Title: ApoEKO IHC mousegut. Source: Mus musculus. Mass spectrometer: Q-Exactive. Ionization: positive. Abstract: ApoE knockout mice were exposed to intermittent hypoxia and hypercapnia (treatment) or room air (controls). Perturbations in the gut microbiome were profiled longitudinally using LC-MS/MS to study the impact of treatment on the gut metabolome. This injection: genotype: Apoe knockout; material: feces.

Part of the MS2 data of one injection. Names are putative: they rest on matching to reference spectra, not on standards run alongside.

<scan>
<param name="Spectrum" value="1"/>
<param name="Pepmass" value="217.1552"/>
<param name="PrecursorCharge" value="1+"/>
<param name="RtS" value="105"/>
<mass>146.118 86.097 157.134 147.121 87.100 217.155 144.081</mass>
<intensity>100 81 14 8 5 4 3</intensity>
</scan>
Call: Main product ions: 157.134 C8H17N2O+, 146.118 C7H16NO2+, 86.097 C5H12N+. Ion C10H21N2O3+, likely [M+H]+ of C10H20N2O3; structure open. Likely class: Carboxylic acids and derivatives. Confidence 0.99.

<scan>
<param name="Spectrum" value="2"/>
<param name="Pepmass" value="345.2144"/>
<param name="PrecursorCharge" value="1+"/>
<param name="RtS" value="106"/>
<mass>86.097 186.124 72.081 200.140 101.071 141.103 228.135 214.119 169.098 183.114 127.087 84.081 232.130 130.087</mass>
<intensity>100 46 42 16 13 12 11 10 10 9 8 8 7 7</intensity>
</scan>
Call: Fragments: 186.124 C8H16N3O2+, 86.097 C5H12N+, 72.081 C4H10N+. Ion C15H29N4O5+, likely [M+H]+ of C15H28N4O5; structure open. Confidence 0.97.
Ranked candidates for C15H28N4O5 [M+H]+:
  Asn-Val-Ile, CCC(C)C(NC(=O)C(NC(=O)C(N)CC(N)=O)C(C)C)C(=O)O, p=0.16
  Asn-Val-Leu, CC(C)CC(NC(=O)C(NC(=O)C(N)CC(N)=O)C(C)C)C(=O)O, p=0.06
  something else, p=0.78

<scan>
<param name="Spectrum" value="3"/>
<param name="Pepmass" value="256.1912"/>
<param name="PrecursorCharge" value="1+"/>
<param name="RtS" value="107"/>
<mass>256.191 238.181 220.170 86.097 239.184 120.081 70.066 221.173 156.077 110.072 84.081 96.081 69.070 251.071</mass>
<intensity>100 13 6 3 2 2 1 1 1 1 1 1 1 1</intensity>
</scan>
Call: Fragment formulas: 238.181 C14H24NO2+, 220.170 C14H22NO+, 120.081 C8H10N+, 86.097 C5H12N+. Ion C14H26NO3+, likely [M+H]+ of C14H25NO3; structure open. Confidence 0.88.

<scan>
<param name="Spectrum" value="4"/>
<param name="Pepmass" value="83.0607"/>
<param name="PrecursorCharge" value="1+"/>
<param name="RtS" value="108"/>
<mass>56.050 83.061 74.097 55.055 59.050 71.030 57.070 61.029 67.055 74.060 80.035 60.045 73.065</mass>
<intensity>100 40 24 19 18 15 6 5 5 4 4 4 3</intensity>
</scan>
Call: Ion C4H7N2+, likely [M+H]+ of C4H6N2; structure open. Confidence 0.96.
Ranked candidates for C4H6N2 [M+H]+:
  Fomepizole, Cc1cn[nH]c1, p=0.31
  4-methylimidazole, Cc1cnc[nH]1, p=0.06
  something else, p=0.63

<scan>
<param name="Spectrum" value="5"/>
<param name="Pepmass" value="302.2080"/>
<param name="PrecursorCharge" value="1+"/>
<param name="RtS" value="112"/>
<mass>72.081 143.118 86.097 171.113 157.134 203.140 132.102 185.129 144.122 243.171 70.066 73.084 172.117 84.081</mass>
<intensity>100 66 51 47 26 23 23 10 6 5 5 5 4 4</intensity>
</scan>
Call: Assigned ions: 203.140 C9H19N2O3+, 171.113 C8H15N2O2+, 157.134 C8H17N2O+, 143.118 C7H15N2O+, 86.097 C5H12N+, 72.081 C4H10N+. Ion C14H28N3O4+, likely [M+H]+ of C14H27N3O4; structure open. Confidence 0.98.
Ranked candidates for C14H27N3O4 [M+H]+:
  Ala-Val-Ile, CCC(C)C(NC(=O)C(NC(=O)C(C)N)C(C)C)C(=O)O, p=0.17
  Ala-Val-Leu, CC(C)CC(NC(=O)C(NC(=O)C(C)N)C(C)C)C(=O)O, p=0.12
  something else, p=0.71

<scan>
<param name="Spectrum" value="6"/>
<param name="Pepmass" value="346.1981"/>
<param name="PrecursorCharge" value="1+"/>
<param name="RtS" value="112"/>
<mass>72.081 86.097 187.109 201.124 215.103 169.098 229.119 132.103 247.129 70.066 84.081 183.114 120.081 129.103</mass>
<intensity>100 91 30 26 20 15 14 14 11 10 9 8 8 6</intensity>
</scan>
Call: Fragments: 86.097 C5H12N+, 72.081 C4H10N+. Ion C15H28N3O6+, likely [M+H]+ of C15H27N3O6; structure open. Likely class: Polypeptides. Confidence 0.97.
Ranked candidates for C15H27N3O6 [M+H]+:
  Val-Asp-Ile, CCC(C)C(NC(=O)C(CC(=O)O)NC(=O)C(N)C(C)C)C(=O)O, p=0.09
  Val-Asp-Leu, CC(C)CC(NC(=O)C(CC(=O)O)NC(=O)C(N)C(C)C)C(=O)O, p=0.07
  something else, p=0.84

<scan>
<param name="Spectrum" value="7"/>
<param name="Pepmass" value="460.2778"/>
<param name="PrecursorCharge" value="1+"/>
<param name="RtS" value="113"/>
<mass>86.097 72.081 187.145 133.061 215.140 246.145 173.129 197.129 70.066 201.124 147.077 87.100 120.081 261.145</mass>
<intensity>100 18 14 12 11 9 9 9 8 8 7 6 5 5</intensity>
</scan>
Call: Fragment formulas: 246.145 C10H20N3O4+, 215.140 C10H19N2O3+, 187.145 C9H19N2O2+, 133.061 C4H9N2O3+, 86.097 C5H12N+, 72.081 C4H10N+. Ion C20H38N5O7+, likely [M+H]+ of C20H37N5O7; structure open. Confidence 0.98.

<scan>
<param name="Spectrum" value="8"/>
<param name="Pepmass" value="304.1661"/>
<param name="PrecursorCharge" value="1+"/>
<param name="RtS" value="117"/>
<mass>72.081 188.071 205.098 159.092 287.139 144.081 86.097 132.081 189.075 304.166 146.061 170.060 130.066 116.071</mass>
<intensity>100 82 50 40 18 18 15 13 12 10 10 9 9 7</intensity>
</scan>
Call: Diagnostic: 159.092 tryptophan immonium, 72.081 valine immonium. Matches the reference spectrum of Val-trp. Formula C16H21N3O3, ion [M+H]+, structure CC(C)C(N)C(=O)NC(Cc1c[nH]c2ccccc12)C(=O)O.

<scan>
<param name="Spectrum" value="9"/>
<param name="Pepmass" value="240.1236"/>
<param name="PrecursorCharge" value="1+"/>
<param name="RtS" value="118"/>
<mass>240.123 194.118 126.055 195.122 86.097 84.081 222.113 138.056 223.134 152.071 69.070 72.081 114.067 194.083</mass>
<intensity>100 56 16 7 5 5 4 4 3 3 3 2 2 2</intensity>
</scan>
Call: Main product ions: 194.118 C11H16NO2+, 126.055 C6H8NO2+. Ion C12H18NO4+, likely [M+H]+ of C12H17NO4; structure open. Confidence 0.97.

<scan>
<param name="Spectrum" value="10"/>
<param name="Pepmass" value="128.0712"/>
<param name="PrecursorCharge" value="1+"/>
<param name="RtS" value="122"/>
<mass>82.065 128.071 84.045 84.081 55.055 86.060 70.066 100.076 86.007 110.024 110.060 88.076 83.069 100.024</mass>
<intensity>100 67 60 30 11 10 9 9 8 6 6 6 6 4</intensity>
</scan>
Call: Peaks explained: 84.045 C4H6NO+, 82.065 C5H8N+. Ion C6H10NO2+, likely [M+H]+ of C6H9NO2; structure open. Confidence 0.77.
Ranked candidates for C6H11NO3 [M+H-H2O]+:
  Allysine, NC(CCCC=O)C(=O)O, p=0.10
  5-oxo-norleucine, CC(=O)CCC(N)C(=O)O, p=0.05
  something else, p=0.85

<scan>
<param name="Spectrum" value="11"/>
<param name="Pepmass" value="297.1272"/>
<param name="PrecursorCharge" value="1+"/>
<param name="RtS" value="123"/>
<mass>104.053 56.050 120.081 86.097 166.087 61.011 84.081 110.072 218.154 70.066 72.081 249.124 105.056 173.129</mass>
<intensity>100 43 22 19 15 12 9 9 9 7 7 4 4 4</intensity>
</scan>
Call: Fragment formulas: 120.081 C8H10N+, 104.053 C4H10NS+, 86.097 C5H12N+, 56.050 C3H6N+. [M+H]+ of C14H20N2O3S. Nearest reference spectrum H-Met-Phe-OH, CSCCC(N)C(=O)NC(Cc1ccccc1)C(=O)O; the fit is partial, so an isomer is as likely.

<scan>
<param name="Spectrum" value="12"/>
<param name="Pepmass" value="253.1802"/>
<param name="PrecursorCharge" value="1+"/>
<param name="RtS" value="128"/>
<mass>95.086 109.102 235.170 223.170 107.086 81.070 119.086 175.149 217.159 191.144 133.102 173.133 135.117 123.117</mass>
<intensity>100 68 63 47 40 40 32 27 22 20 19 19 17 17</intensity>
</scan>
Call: Fragment formulas: 109.102 C8H13+, 95.086 C7H11+. Ion C15H25O3+, likely [M+H]+ of C15H24O3; structure open. Confidence 0.88.

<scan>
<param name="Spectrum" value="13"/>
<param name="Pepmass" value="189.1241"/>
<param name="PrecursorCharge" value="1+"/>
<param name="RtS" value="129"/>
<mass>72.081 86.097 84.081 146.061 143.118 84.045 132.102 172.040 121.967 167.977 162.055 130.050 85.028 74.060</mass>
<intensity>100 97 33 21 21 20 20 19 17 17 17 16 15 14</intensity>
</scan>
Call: Fragments: 143.118 C7H15N2O+, 132.102 C6H14NO2+, 86.097 C5H12N+, 84.081 C5H10N+, 84.045 C4H6NO+, 72.081 C4H10N+. Ion C8H17N2O3+, likely [M+H]+ of C8H16N2O3; structure open. Confidence 0.96.

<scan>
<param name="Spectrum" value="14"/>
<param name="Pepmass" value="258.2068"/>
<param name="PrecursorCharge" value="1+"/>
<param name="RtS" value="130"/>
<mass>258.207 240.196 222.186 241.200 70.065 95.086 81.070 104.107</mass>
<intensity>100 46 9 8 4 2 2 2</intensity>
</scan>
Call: Peaks explained: 240.196 C14H26NO2+, 222.186 C14H24NO+, 95.086 C7H11+, 70.065 C4H8N+. Ion C14H28NO3+, likely [M+H]+ of C14H27NO3; structure open. Confidence 0.94.
Ranked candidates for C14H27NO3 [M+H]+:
  CC1NC(CCCCCCCC(=O)O)CCC1O, p=0.21
  something else, p=0.79

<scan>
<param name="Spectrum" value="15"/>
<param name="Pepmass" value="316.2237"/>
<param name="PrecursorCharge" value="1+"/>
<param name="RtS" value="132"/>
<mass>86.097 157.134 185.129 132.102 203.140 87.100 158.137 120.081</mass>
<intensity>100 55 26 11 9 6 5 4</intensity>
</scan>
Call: Assigned ions: 185.129 C9H17N2O2+, 157.134 C8H17N2O+, 132.102 C6H14NO2+, 86.097 C5H12N+. Ion C15H30N3O4+, likely [M+H]+ of C15H29N3O4; structure open. Confidence 1.00.
Ranked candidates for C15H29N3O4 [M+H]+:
  Ala-Ile-Ile, CCC(C)C(NC(=O)C(NC(=O)C(C)N)C(C)CC)C(=O)O, p=0.08
  Ala-Ile-Leu, CCC(C)C(NC(=O)C(C)N)C(=O)NC(CC(C)C)C(=O)O, p=0.06
  Ala-Leu-Ile, CCC(C)C(NC(=O)C(CC(C)C)NC(=O)C(C)N)C(=O)O, p=0.05
  Ala-Leu-Leu, CC(C)CC(NC(=O)C(CC(C)C)NC(=O)C(C)N)C(=O)O, p=0.03
  something else, p=0.78

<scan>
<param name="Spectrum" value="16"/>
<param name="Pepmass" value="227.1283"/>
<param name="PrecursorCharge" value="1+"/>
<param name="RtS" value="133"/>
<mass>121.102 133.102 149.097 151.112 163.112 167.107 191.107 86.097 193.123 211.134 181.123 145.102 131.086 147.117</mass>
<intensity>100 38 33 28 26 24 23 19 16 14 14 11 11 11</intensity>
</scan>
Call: Peaks explained: 133.102 C10H13+, 121.102 C9H13+. Precursor ion composition C12H19O4+; no structure assigned.

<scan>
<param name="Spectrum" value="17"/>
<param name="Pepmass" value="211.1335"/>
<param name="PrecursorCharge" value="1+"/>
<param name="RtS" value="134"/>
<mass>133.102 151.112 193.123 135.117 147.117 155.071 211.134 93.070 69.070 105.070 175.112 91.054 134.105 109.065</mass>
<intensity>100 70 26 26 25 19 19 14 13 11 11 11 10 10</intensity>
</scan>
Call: Fragment formulas: 151.112 C10H15O+, 133.102 C10H13+. C12H18O3, seen as [M+H]+. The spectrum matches Jasmonic acid, CCC=CCC1C(=O)CCC1CC(=O)O (MSI level 2).

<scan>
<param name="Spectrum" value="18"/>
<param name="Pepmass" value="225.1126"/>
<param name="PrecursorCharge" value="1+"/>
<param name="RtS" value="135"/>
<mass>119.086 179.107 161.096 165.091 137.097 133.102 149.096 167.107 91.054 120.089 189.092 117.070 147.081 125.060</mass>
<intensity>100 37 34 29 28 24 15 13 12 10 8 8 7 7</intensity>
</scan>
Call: Peaks explained: 179.107 C11H15O2+, 119.086 C9H11+. Ion formula C12H17O4+; adduct and structure open. Confidence 1.00.

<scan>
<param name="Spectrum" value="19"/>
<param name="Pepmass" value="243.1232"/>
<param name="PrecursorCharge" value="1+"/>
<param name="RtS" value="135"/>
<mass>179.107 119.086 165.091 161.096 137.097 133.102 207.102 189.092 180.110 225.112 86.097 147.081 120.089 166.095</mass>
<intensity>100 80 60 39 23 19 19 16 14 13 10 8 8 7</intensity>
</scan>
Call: Fragments: 179.107 C11H15O2+, 165.091 C10H13O2+, 161.096 C11H13O+, 119.086 C9H11+. The ion is best explained as C12H19O5+.

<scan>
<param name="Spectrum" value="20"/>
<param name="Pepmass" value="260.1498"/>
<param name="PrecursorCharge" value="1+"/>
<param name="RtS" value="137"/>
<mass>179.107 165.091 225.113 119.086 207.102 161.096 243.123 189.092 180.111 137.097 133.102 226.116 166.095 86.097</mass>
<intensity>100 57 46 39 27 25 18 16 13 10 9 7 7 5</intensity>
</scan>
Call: Peaks explained: 225.113 C12H17O4+, 207.102 C12H15O3+, 179.107 C11H15O2+, 165.091 C10H13O2+, 161.096 C11H13O+, 119.086 C9H11+. Ion formula C12H22NO5+; adduct and structure open. Confidence 1.00.

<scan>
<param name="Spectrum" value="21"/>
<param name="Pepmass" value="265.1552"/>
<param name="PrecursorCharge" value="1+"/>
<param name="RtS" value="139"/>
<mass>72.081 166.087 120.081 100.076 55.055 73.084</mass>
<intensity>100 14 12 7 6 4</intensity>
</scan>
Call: Neutral formula C14H20N2O3 ([M+H]+); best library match Valylphenylalanine, SMILES C(N)(C(=O)NC(Cc1ccccc1)C(=O)O)C(C)C.

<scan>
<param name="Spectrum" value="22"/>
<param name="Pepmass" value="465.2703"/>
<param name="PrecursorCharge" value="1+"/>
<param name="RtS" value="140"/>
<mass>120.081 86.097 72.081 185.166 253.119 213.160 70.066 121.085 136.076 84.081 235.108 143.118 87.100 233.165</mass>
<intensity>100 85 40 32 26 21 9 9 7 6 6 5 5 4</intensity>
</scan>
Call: Fragments: 120.081 C8H10N+, 86.097 C5H12N+, 72.081 C4H10N+. Ion formula C23H37N4O6+; adduct and structure open. Confidence 1.00.

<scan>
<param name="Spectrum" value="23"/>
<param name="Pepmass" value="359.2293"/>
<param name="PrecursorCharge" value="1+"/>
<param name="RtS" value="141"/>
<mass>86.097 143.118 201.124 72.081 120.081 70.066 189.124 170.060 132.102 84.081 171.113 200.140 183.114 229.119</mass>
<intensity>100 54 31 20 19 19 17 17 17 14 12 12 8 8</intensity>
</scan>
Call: Fragment formulas: 201.124 C9H17N2O3+, 143.118 C7H15N2O+, 120.081 C8H10N+, 86.097 C5H12N+, 72.081 C4H10N+, 70.066 C4H8N+. Ion C16H31N4O5+, likely [M+H]+ of C16H30N4O5; structure open. Confidence 0.96.

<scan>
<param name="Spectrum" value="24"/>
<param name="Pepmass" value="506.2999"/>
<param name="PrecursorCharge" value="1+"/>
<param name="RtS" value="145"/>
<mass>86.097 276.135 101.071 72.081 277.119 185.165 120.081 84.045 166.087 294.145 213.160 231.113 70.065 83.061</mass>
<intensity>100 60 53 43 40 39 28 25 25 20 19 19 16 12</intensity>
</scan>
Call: Fragment formulas: 276.135 C14H18N3O3+, 101.071 C4H9N2O+, 86.097 C5H12N+, 72.081 C4H10N+. Ion C25H40N5O6+, likely [M+H]+ of C25H39N5O6; structure open. Confidence 0.99.
Ranked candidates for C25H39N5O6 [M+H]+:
  CCC(C)C(N)C(=O)NC(C(=O)NC(CCC(N)=O)C(=O)NC(Cc1ccccc1)C(=O)O)C(C)C (in silico), p=0.20
  something else, p=0.80

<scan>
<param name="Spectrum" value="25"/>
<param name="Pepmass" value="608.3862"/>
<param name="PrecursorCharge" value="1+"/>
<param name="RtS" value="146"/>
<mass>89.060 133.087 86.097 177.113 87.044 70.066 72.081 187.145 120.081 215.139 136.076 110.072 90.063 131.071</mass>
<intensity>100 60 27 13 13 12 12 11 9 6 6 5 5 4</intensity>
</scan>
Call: Assigned ions: 177.113 C8H17O4+, 133.087 C6H13O3+, 89.060 C4H9O2+. Ion formula C26H58NO14+; adduct and structure open. Confidence 0.99.

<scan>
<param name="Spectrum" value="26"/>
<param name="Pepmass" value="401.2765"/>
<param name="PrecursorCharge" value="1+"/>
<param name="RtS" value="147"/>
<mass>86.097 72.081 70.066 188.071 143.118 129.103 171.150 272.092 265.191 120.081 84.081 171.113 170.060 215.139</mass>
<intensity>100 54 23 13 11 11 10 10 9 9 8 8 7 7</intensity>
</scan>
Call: Fragments: 86.097 C5H12N+, 72.081 C4H10N+. Ion C19H37N4O5+, likely [M+H]+ of C19H36N4O5; structure open. Confidence 0.97.

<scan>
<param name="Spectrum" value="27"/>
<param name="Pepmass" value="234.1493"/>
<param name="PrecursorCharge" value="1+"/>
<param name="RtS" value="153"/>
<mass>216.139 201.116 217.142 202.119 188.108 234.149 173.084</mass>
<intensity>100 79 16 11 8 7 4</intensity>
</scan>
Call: Fragments: 216.139 C14H18NO+, 188.108 C12H14NO+. Ion formula C14H20NO2+; adduct and structure open. Confidence 1.00.

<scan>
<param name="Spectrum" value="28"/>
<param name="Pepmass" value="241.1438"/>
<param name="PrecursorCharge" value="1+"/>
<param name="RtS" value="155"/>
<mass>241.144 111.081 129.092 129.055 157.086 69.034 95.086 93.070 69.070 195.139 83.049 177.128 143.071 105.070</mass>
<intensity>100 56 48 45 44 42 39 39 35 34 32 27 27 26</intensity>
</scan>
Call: Fragment formulas: 129.092 C7H13O2+, 111.081 C7H11O+. Formula C13H20O4 ([M+H]+), rings plus double bonds: 4. No structure assigned.

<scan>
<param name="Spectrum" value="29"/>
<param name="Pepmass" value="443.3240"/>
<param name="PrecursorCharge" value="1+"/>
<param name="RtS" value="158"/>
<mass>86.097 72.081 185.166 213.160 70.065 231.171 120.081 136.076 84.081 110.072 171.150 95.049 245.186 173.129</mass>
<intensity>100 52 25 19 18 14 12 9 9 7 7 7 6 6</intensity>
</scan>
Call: Peaks explained: 185.166 C10H21N2O+, 86.097 C5H12N+, 72.081 C4H10N+. Ion C22H43N4O5+, likely [M+H]+ of C22H42N4O5; structure open. Confidence 0.99.

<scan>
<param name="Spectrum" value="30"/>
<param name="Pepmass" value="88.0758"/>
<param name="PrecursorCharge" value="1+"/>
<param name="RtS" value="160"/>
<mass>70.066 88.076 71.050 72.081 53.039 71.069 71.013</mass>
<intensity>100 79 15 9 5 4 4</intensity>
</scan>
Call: Ion C4H10NO+, likely [M+H]+ of C4H9NO; structure open. Confidence 0.78.
Ranked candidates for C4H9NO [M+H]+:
  2-(1-Aziridinyl)ethanol, OCCN1CC1, p=0.11
  butanal oxime, CCCC=NO, p=0.05
  something else, p=0.84
